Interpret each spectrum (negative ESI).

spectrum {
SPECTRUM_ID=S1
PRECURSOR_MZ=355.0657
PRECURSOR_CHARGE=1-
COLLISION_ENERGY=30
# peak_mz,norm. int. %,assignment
57.0344,6,
59.0135,7,C2H3O2-
85.0292,100,C4H5O2-
89.0241,4,C3H5O3-
96.9597,13,
114.0555,6,
127.0516,5,
129.0188,9,C5H5O4-
147.0295,13,C5H7O5-
161.0238,5,
163.0397,4,C9H7O3-
164.0709,5,
174.0165,4,
191.0188,34,C6H7O7-
191.0551,4,
209.0294,79,C6H9O8-
210.0334,4,
243.1707,5,
}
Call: C15H16O10, [M-H]-: Coumaroyl + C6H9O8 or an isomer (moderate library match). O=C(O)C(OC(=O)C=Cc1ccc(O)cc1)C(O)C(O)C(O)C(=O)O. Class: Organic oxygen compounds > Organooxygen compounds. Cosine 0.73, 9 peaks. Observed at 2.4 min.

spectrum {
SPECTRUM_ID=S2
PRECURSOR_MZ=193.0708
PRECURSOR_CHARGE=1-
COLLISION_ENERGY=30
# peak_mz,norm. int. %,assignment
44.9981,7,
59.0136,28,C2H3O2-
69.0343,7,C4H5O-
71.0136,16,C3H3O2-
73.0292,37,C3H5O2-
83.0135,11,C4H3O2-
85.0292,33,C4H5O2-
87.0084,24,C3H3O3-
97.0292,15,C5H5O2-
99.0084,23,C4H3O3-
101.0240,58,C4H5O3-
113.0240,11,C5H5O3-
125.0239,17,C6H5O3-
141.0188,17,C6H5O4-
155.0344,10,
161.0449,100,C6H9O5-
175.0605,5,C7H11O5-
193.0709,85,C7H13O6- (precursor)
}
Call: Formula C7H14O6, ion [M-H]-. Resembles Quebrachitol (OC1C(O)C(O)C(OC)C(O)C1O) but not peak for peak; possibly an isomer. Compound class: Organic oxygen compounds / Organooxygen compounds. Observed at 0.4 min.

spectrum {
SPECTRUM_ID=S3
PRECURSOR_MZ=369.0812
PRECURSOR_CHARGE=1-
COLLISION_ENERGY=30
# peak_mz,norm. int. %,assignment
57.0344,11,
59.0136,2,
71.0137,3,
83.0135,2,
85.0292,78,C4H5O2-
101.0239,5,
111.0083,22,
119.0496,3,C8H7O-
128.0349,2,
129.0188,30,C5H5O4-
147.0288,3,C5H7O5-
161.0449,3,
163.0394,6,C9H7O3-
187.0242,2,
205.0346,36,C7H9O7-
223.0450,100,C7H11O8-
224.0481,4,
369.0802,5,C16H17O10- (precursor)
}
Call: Level 3: related to the [M-H]- ion of Coumaroyl + C6H9O8, O=C(C=Cc1ccc(O)cc1)OC(C(=O)O)C(O)C(O)C(O)C(=O)O, with +CH2 (+14.0157 Da). So [M-H]- of C16H18O10. The formula is firmer than the structure. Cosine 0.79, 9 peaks. Observed at 2.4 min.

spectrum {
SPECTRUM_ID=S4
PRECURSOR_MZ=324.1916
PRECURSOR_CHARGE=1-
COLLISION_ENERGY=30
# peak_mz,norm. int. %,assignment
59.0137,3,
89.0242,3,
113.0718,3,
114.0556,52,C5H8NO2-
124.0397,2,
140.0713,5,C7H10NO2-
152.0581,2,
163.0394,3,
166.1231,3,C10H16NO-
179.0556,3,
181.0975,10,C9H13N2O2-
191.0702,2,
209.1287,100,C11H17N2O2-
210.1322,8,
211.1073,3,
280.2021,3,C15H26N3O2-
324.1915,78,C16H26N3O4- (precursor)
}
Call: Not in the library, but it fragments like Val-pro-pro (CC(C)C(N)C(=O)N1CCCC1C(=O)N1CCCC1C(=O)O) offset by +14.0157 = +CH2. That gives C16H27N3O4 ([M-H]-). Likely change: one more CH2 (methylated form or homolog). The formula is firmer than the structure. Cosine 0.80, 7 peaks. Observed at 2.3 min.

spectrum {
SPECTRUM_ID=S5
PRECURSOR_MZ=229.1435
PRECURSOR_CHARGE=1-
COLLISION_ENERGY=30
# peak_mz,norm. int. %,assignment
130.0869,2,
167.1434,25,C11H19O-
168.1467,2,
211.1330,84,C12H19O3-
212.1364,8,
229.1433,100,C12H21O4- (precursor)
}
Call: Ion formula C12H21O4-; adduct and structure open. Likely class: Fatty Acyls. Confidence 1.00. Observed at 3.9 min.

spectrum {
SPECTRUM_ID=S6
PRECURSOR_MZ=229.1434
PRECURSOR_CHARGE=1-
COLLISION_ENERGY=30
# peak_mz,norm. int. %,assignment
59.0136,2,C2H3O2-
82.0296,1,
111.0812,1,
130.0868,1,
143.0704,1,
157.0863,21,C8H13O3-
158.0900,1,
163.1120,1,
168.1025,1,
181.1226,27,C11H17O2-
182.1259,2,
193.1223,4,C12H17O2-
199.1330,25,C11H19O3-
200.1363,2,
211.1329,40,C12H19O3-
212.1364,4,
229.1433,100,C12H21O4- (precursor)
}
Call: Ion formula C12H21O4-; adduct and structure open. May be an in-source fragment. Confidence 1.00. Observed at 3.1 min.

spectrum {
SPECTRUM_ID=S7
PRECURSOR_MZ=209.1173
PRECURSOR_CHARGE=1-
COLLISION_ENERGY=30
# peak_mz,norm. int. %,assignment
55.0187,2,C3H3O-
57.0343,1,C3H5O-
78.9588,2,
81.0342,2,C5H5O-
83.0135,19,C4H3O2-
83.0498,2,C5H7O-
97.0653,1,C6H9O-
121.0290,7,C7H5O2-
125.0967,14,C8H13O-
126.1001,1,
135.0812,1,C9H11O-
147.1172,1,
163.1122,7,C11H15O-
165.1277,5,C11H17O-
167.1070,2,C10H15O2-
181.1229,3,C11H17O2-
191.1069,7,C12H15O2-
209.1172,100,C12H17O3- (precursor)
}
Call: Ion formula C12H17O3-; adduct and structure open. Confidence 1.00. Observed at 4.2 min.

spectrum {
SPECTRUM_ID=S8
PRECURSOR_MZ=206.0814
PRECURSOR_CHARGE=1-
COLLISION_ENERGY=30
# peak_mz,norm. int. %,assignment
58.0296,34,C2H4NO-
70.0296,15,C3H4NO-
91.0550,32,C7H7- (*Cc1ccccc1)
147.0446,27,C9H7O2- (*C(Cc1ccccc1)C(=O)O)
162.0918,2,
164.0710,100,C9H10NO2-
164.8950,6,
165.0745,6,
206.0814,51,C11H12NO3- (precursor)
}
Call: Level 2: N-acetylphenylalanine | C11H13NO3 | [M-H]- | CC(=O)NC(Cc1ccccc1)C(=O)O. Class: Organic acids and derivatives / Carboxylic acids and derivatives. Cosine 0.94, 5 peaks. Observed at 4.4 min.

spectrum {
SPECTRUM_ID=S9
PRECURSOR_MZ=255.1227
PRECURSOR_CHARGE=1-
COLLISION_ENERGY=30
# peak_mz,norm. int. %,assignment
59.0136,14,C2H3O2-
69.0344,4,C4H5O-
71.0499,3,
87.0448,4,
88.0398,2,
121.0291,3,
123.0810,7,C8H11O-
137.0966,3,
167.0608,4,
167.1070,12,C10H15O2-
179.1069,26,C11H15O2-
197.1172,2,
211.0507,5,
211.1330,100,C12H19O3-
212.1365,9,
222.0891,2,
237.1475,3,
255.1224,42,C13H19O5- (precursor)
}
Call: Ion formula C13H19O5-; adduct and structure open. Confidence 1.00. Observed at 3.5 min.

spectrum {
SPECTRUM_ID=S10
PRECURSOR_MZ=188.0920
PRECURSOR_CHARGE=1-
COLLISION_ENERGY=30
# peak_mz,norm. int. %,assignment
43.0188,7,
59.0135,1,
71.0137,1,C3H3O2-
73.0292,1,
88.0400,1,C3H6NO2-
100.0764,6,C5H10NO-
116.0713,14,C5H10NO2-
126.0919,2,C7H12NO-
142.0867,1,C7H12NO2-
144.0455,1,
144.1025,22,C7H14NO2-
145.1059,1,
188.0920,100,C8H14NO4- (precursor)
}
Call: N-Lactoyl-valine (N-Lac-Val), C8H15NO4, [M-H]-, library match (level 2). SMILES OC(C)C(O)=NC(C(=O)O)C(C)C. Compound class: Carboxylic acids and derivatives. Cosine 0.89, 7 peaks. Observed at 2.2 min.

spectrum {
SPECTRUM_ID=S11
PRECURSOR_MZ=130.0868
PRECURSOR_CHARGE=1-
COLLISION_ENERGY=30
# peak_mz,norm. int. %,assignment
85.0655,100,C5H9O-
113.0602,3,
130.0869,35,C6H12NO2- (precursor)
}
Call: Ion formula C6H12NO2-; adduct and structure open. Confidence 1.00. Observed at 2.6 min.

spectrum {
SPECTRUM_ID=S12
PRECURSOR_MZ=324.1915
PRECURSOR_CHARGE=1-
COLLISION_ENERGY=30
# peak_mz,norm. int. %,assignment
96.9598,12,
96.9691,3,
114.0556,46,C5H8NO2-
140.0712,3,C7H10NO2-
149.0453,2,
152.0585,6,
153.0187,2,
166.1233,2,C10H16NO-
181.0975,10,C9H13N2O2-
209.1287,100,C11H17N2O2-
210.1321,8,
211.1081,3,
280.2018,2,C15H26N3O2-
324.1916,82,C16H26N3O4- (precursor)
}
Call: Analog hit: Val-pro-pro | CC(C)C(N)C(=O)N1CCCC1C(=O)N1CCCC1C(=O)O | [M-H]- | delta +14.0157 | +CH2. Formula C16H27N3O4, [M-H]-. Likely change: one more CH2 (methylated form or homolog). The scaffold is a hypothesis. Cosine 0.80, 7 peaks. Observed at 0.9 min.

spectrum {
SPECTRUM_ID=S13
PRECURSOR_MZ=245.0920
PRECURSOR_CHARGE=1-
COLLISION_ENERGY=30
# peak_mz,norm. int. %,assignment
58.0296,16,C2H4NO-
59.0138,2,
72.0452,19,C3H6NO-
74.0245,62,C2H4NO2- glycinate
98.0243,13,C4H4NO2-
116.0348,47,C4H6NO3- (*C(NC(C)=O)C(=O)O)
116.0502,12,
142.0663,2,C10H8N-
159.0924,4,C10H11N2-
201.1024,13,C12H13N2O-
203.0817,100,C11H11N2O2-
204.0852,8,
245.0921,87,C13H13N2O3- (precursor)
}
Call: N-Acetyltryptophan, C13H14N2O3, [M-H]-, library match (level 2). SMILES C(c1c[nH]c2ccccc12)C(NC(C)=O)C(=O)O. Compound class: Carboxylic acids and derivatives. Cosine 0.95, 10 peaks. Observed at 3.0 min.

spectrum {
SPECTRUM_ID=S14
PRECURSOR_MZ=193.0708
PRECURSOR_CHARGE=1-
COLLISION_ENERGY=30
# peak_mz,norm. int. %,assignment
44.9980,9,
59.0136,27,C2H3O2-
69.0343,8,C4H5O-
71.0136,18,C3H3O2-
73.0292,39,C3H5O2-
83.0135,12,C4H3O2-
85.0292,33,C4H5O2-
87.0084,26,C3H3O3-
97.0291,16,C5H5O2-
99.0083,25,C4H3O3-
101.0240,57,C4H5O3-
113.0239,9,C5H5O3-
125.0239,16,C6H5O3-
134.0367,5,
141.0188,16,C6H5O4-
155.0343,11,
161.0448,100,C6H9O5-
193.0707,73,C7H13O6- (precursor)
}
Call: Tentative: Quebrachitol (C7H14O6, [M-H]-), COC1C(O)C(O)C(O)C(O)C1O, or a close isomer. Class: Organic oxygen compounds > Organooxygen compounds. Observed at 3.8 min.

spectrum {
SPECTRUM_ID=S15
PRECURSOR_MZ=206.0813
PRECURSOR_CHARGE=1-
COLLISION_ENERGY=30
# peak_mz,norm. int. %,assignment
58.0296,31,C2H4NO-
70.0296,14,C3H4NO-
91.0550,27,C7H7- (*Cc1ccccc1)
147.0446,24,C9H7O2- (*C(Cc1ccccc1)C(=O)O)
164.0710,100,C9H10NO2-
165.0745,6,
206.0814,59,C11H12NO3- (precursor)
}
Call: [M-H]- of N-acetylphenylalanine (C11H13NO3); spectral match. CC(=O)NC(Cc1ccccc1)C(=O)O. Class: Carboxylic acids and derivatives. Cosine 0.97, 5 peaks. Observed at 2.7 min.

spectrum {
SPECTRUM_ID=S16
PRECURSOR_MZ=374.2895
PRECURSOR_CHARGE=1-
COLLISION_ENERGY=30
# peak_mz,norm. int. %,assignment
59.0136,100,C2H3O2-
}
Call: Ion formula C20H40NO5-; adduct and structure open. Confidence 0.98. Observed at 4.0 min.

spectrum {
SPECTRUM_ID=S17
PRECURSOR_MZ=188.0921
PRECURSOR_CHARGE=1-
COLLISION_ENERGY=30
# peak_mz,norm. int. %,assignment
43.0188,6,
59.0136,1,
71.0135,1,C3H3O2-
73.0293,1,
88.0401,1,C3H6NO2-
100.0764,6,C5H10NO-
115.0206,1,
116.0713,14,C5H10NO2-
125.0968,1,
126.0920,3,C7H12NO-
127.0762,1,
129.0552,1,
141.8676,1,
142.0866,1,C7H12NO2-
144.1025,21,C7H14NO2-
145.1057,1,
170.0811,1,C8H12NO3-
188.0920,100,C8H14NO4- (precursor)
}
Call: C8H15NO4, seen as [M-H]-. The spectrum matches N-Lactoyl-valine (N-Lac-Val), O=C(O)C(N=C(O)C(C)O)C(C)C (MSI level 2). Belongs to Carboxylic acids and derivatives. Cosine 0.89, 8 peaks. Observed at 1.4 min.

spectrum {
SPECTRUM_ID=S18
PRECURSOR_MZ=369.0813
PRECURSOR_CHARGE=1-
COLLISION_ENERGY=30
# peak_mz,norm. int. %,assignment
57.0344,9,
85.0292,71,C4H5O2-
101.0239,4,
111.0083,22,
129.0188,24,C5H5O4-
147.0293,3,C5H7O5-
161.0453,3,
163.0395,5,C9H7O3-
205.0345,36,C7H9O7-
223.0450,100,C7H11O8-
224.0483,4,
}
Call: Level 3: related to the [M-H]- ion of Coumaroyl + C6H9O8, O=C(C=Cc1ccc(O)cc1)OC(C(=O)O)C(O)C(O)C(O)C(=O)O, with +CH2 (+14.0157 Da). That gives C16H18O10 ([M-H]-). The link is tentative. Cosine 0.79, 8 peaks. Observed at 1.6 min.

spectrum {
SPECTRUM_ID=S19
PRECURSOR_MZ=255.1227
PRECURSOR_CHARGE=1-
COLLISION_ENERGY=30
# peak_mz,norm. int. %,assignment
59.0136,3,C2H3O2-
73.0293,1,C3H5O2-
87.0086,1,C3H3O3-
103.0033,1,C3H3O4-
121.0292,1,C7H5O2-
122.0324,1,
130.0868,2,
153.0916,13,C9H13O2-
154.0948,1,
163.1122,1,C11H15O-
172.0973,4,
173.0999,1,
179.1066,1,C11H15O2-
181.1228,1,C11H17O2-
191.1070,12,C12H15O2-
209.1181,1,C12H17O3-
237.1130,1,C13H17O4-
255.1226,100,C13H19O5- (precursor)
}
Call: Ion formula C13H19O5-; adduct and structure open. Confidence 0.98. Observed at 2.7 min.

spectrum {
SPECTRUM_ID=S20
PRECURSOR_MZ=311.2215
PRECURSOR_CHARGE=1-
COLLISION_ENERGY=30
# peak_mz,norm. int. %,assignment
71.0499,5,C4H7O-
107.0862,61,C8H11-
108.0895,10,
171.1021,7,C9H15O3-
185.1174,92,C10H17O3-
186.1209,20,
235.1693,15,C15H23O2-
236.1728,5,
253.1800,10,C15H25O3-
267.1953,100,C16H27O3-
268.1987,53,
275.1997,20,C18H27O2-
276.2034,9,
293.1740,31,
293.2112,23,C18H29O3-
294.1774,18,
294.2149,10,
311.2223,78,C18H31O4- (precursor)
}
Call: Ion formula C18H31O4-; adduct and structure open. Likely class: Fatty Acyls. Confidence 1.00. Observed at 4.0 min.

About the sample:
Sample origin: Medicago sativa (alfalfa silage)
MS platform: Thermo Orbitrap Exploris 120
Preparation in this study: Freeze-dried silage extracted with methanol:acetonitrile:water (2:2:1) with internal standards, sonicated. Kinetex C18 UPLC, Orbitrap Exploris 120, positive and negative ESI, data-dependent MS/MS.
Treatment: no inoculation (water spray control)
Material: alfalfa silage
Method: negative mode
Run details: chromatography: Reversed phase; Phenomenex Kinetex HILIC (50 x 2.1 mm, 2.6 μm); sample source: CK Silage
Project: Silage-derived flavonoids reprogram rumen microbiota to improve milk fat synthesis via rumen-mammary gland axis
